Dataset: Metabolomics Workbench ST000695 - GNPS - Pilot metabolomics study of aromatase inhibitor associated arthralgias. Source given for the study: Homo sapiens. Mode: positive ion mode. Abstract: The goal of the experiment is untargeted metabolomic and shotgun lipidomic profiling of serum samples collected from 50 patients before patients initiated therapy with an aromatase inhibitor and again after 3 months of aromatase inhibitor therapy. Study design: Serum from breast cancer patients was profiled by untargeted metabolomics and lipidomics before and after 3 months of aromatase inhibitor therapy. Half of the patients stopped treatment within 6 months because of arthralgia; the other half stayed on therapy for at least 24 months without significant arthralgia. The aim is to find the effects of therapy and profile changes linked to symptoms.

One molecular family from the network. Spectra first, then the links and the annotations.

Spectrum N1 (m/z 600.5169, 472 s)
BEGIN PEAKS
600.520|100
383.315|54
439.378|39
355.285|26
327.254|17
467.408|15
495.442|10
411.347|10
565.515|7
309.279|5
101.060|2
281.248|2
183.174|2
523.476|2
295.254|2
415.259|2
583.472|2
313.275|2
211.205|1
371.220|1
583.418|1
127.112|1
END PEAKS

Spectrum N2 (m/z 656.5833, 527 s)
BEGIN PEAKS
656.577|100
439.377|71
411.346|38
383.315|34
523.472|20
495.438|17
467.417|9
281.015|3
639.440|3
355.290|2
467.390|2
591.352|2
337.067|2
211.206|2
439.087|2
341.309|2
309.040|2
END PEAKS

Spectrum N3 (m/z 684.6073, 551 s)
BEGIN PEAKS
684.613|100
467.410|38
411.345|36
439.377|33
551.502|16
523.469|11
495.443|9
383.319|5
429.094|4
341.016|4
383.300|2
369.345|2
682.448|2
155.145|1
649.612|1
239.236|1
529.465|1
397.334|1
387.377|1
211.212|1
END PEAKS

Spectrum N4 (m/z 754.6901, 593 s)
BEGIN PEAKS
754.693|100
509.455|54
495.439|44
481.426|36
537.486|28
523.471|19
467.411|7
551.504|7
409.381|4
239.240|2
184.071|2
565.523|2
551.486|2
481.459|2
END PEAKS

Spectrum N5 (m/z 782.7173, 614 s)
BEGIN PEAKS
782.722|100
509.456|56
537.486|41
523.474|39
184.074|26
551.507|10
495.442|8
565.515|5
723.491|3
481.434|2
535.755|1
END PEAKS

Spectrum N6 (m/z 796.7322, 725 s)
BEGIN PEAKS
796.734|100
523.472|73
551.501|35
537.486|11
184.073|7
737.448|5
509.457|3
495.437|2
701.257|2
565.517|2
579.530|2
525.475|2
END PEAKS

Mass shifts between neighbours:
N2 to N4: +98.107, +C7H14
N4 to N5: +28.027, +C2H4
N3 to N4: +70.083, +C5H10
N1 to N2: +56.066, +C4H8
N5 to N6: +14.015, +CH2

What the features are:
N4: Lipid: TG 43:0 (C46H88O6, [M+NH4]+). Only the total of carbons and double bonds is known.
N2: Assigned ions: 523.472 C33H63O4+, 439.377 C27H51O4+, 411.346 C25H47O4+, 383.315 C23H43O4+. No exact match. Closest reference: TG 40:0 ([M+NH4]+ 712.6450), shifted by -56.0626 (-C4H8). That gives C39H74O6 ([M+NH4]+). Treat the relationship as a lead only.
N5: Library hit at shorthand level: TG 45:0 | C48H92O6 | [M+NH4]+. Only the total of carbons and double bonds is known. Class: triacylglycerol.
N3: triacylglycerol; TG 38:0; C41H78O6; [M+NH4]+.
N1: Fragment formulas: 439.378 C27H51O4+, 383.315 C23H43O4+, 355.285 C21H39O4+. Lipid: TG 32:0 (C35H66O6, [M+NH4]+).
N6: [M+NH4]+ of TG 46:0, C49H94O6 (rule-based lipid annotation). Sum composition; the individual chains are not resolved.
